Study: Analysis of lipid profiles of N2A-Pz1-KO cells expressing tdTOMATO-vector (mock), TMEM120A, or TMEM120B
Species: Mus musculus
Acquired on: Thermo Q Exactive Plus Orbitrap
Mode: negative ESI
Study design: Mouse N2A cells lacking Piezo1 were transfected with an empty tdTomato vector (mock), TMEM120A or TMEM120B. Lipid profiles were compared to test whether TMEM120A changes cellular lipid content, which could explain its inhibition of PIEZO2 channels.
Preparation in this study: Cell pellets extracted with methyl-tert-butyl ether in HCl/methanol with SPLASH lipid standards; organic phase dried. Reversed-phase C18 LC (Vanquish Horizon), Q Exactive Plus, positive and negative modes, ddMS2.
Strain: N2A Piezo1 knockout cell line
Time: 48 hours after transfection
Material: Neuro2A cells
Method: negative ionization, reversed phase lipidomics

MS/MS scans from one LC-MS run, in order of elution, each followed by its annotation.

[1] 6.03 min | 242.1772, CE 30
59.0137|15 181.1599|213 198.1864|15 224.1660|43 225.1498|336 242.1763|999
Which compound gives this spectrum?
Fragment formulas: 225.1498 C13H21O3-, 181.1599 C12H21O-. Likely formula C13H25NO3 ([M-H]-, ion C13H24NO3-). Likely class: Fatty Acyls.
Chance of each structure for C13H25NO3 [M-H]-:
13-amino-13-oxotridecanoic acid, NC(=O)CCCCCCCCCCCC(=O)O (in silico), p=17%
none of these, p=83%

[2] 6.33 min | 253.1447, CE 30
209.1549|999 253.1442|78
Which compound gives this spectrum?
Likely formula C14H22O4 ([M-H]-, ion C14H21O4-).
Chance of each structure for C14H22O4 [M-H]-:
C=C1C(=O)OC(CCCCCCCC)C1C(=O)O, p=13%
none of these, p=87%

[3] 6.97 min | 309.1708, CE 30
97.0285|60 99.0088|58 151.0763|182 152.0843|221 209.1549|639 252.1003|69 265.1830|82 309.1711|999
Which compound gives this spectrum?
Likely formula C17H26O5 ([M-H]-, ion C17H25O5-).

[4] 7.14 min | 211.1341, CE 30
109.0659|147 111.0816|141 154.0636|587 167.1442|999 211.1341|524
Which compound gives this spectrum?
Likely formula C12H20O3 ([M-H]-, ion C12H19O3-).
Chance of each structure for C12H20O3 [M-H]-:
2-tert-butyl-5,5-dimethyl-4-oxohex-2-enoic acid, CC(C)(C)C(=O)C=C(C(=O)O)C(C)(C)C, p=6%
3,3-bis(2-methylpropyl)oxolane-2,5-dione, CC(C)CC1(CC(C)C)CC(=O)OC1=O, p=6%
3,5-ditert-butyl-5-hydroxyfuran-2-one, CC(C)(C)C1=CC(O)(C(C)(C)C)OC1=O, p=6%
3,4-ditert-butyloxolane-2,5-dione, CC(C)(C)C1C(=O)OC(=O)C1C(C)(C)C, p=3%
none of these, p=79%

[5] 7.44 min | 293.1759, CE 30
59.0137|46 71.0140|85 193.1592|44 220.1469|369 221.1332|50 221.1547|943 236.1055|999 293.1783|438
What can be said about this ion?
The ion is C17H25O4-.

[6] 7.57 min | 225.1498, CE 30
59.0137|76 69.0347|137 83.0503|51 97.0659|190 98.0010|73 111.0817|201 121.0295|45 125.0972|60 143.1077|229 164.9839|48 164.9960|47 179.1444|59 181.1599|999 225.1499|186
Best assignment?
Fragment formulas: 181.1599 C12H21O-, 143.1077 C8H15O2-, 111.0817 C7H11O-, 97.0659 C6H9O-, 69.0347 C4H5O-, 59.0137 C2H3O2-. The ion is C13H21O3-.

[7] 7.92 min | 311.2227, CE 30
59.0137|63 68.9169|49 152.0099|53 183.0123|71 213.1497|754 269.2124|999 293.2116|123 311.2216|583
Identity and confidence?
Likely formula C18H32O4 ([M-H]-, ion C18H31O4-).

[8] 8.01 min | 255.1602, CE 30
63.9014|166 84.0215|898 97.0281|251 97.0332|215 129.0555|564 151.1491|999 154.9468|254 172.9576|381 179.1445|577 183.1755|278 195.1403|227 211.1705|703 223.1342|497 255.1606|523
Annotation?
The ion is C14H23O4-.

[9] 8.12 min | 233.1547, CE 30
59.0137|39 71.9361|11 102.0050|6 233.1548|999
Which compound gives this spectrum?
The ion is C15H21O2-. Possibly formed in the source.

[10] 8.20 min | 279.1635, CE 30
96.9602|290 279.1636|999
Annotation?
Likely formula C13H28O4S ([M-H]-, ion C13H27O4S-). Likely class: Organic sulfuric acids and derivatives.
Chance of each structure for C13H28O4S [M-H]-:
tridecyl hydrogen sulfate, CCCCCCCCCCCCCOS(=O)(=O)O, p=14%
none of these, p=86%

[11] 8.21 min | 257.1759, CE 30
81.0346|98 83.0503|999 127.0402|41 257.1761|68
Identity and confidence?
Likely formula C14H26O4 ([M-H]-, ion C14H25O4-).

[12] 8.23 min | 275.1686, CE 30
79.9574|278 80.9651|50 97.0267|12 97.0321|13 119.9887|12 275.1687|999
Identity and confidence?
Likely formula C14H28O3S ([M-H]-, ion C14H27O3S-).
Chance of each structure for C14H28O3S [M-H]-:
tetradec-1-ene-1-sulfonic acid, CCCCCCCCCCCCC=CS(=O)(=O)O, p=44%
none of these, p=56%

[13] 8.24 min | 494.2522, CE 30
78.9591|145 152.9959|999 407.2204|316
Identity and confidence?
[M-H]- of LPS 16:1, C22H42NO9P.

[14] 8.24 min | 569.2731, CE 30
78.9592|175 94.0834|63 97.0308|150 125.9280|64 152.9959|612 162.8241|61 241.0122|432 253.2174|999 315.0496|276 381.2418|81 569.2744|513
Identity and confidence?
LPI 16:1, C25H47O12P, [M-H]-; lysophosphatidylinositol by its class-specific fragments. The chain is known only by its carbons and double bonds.

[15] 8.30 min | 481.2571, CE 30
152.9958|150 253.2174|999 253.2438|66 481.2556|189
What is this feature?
Lipid: LPG 16:1 (C22H43O9P, [M-H]-).

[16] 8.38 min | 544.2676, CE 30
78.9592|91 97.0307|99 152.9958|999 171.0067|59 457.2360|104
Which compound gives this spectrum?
[M-H]- of LPS 20:4, C26H44NO9P.

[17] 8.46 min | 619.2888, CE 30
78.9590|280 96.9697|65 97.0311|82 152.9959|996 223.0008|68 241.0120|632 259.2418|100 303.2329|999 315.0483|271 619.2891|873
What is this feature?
LPI 20:4, C29H49O12P, [M-H]-; lysophosphatidylinositol by its class-specific fragments. Double-bond position and branching are not determined.

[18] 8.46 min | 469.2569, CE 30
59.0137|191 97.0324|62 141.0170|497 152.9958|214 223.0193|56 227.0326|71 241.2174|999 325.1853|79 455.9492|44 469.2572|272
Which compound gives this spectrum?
Peaks explained: 241.2174 C15H29O2-, 152.9958 C3H6O5P-, 59.0137 C2H3O2-. Fragments are those of a lysophosphatidylglycerol. Mass fits LPG 15:0, C21H43O9P, as [M-H]-.

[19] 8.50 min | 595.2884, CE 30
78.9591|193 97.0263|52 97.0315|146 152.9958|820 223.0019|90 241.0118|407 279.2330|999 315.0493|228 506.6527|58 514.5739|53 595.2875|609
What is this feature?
LPI 18:2, C27H49O12P, [M-H]-; lysophosphatidylinositol by its class-specific fragments.

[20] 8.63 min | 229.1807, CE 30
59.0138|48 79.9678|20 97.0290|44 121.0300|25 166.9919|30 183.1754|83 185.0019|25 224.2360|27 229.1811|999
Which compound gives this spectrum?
Main product ions: 183.1754 C12H23O-, 97.0290 C5H5O2-, 59.0138 C2H3O2-. The ion is C13H25O3-.

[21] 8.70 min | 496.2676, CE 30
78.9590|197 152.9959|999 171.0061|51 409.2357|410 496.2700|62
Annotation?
The ion is C22H43NO9P-. Likely class: Glycerophospholipids.

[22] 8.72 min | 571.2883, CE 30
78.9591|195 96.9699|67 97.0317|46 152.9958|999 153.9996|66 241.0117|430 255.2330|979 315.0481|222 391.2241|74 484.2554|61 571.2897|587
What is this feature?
Assigned ions: 315.0481 C9H16O10P-, 255.2330 C16H31O2-, 241.0117 C6H10O8P-, 152.9958 C3H6O5P-. Level 3: LPI 16:0 | C25H49O12P | [M-H]-.

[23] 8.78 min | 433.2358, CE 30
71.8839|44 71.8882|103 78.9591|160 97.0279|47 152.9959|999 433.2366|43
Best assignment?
Likely formula C21H39O7P ([M-H]-, ion C21H38O7P-).

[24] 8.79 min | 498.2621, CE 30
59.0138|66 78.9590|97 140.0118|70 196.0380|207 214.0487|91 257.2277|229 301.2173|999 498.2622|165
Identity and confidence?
LPE 20:5, C25H42NO7P, [M-H]-; lysophosphatidylethanolamine by its class-specific fragments.

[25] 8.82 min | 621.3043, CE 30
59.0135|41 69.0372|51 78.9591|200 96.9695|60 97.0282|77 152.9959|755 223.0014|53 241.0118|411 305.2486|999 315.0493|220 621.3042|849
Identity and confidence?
Lipid: LPI 20:3 (C29H51O12P, [M-H]-).

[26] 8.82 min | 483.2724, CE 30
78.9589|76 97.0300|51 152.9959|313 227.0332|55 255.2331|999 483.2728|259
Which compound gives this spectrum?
Fragments: 255.2331 C16H31O2-, 227.0332 C6H12O7P-, 152.9959 C3H6O5P-, 97.0300 C5H5O2-, 78.9589 O3P-. [M-H]- of LPG 16:0, C22H45O9P (rule-based lipid annotation).

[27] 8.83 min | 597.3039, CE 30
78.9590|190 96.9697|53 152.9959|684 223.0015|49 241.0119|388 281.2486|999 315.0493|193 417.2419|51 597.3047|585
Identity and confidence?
Level 3: LPI 18:1 | C27H51O12P | [M-H]-.

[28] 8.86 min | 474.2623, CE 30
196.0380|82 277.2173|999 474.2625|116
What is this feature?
Fragment formulas: 277.2173 C18H29O2-, 196.0380 C5H11NO5P-. lysophosphatidylethanolamine; LPE 18:3; C23H42NO7P; [M-H]-.

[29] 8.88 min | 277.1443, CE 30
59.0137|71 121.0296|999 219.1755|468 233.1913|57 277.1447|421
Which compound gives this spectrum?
The ion is C16H21O4-.
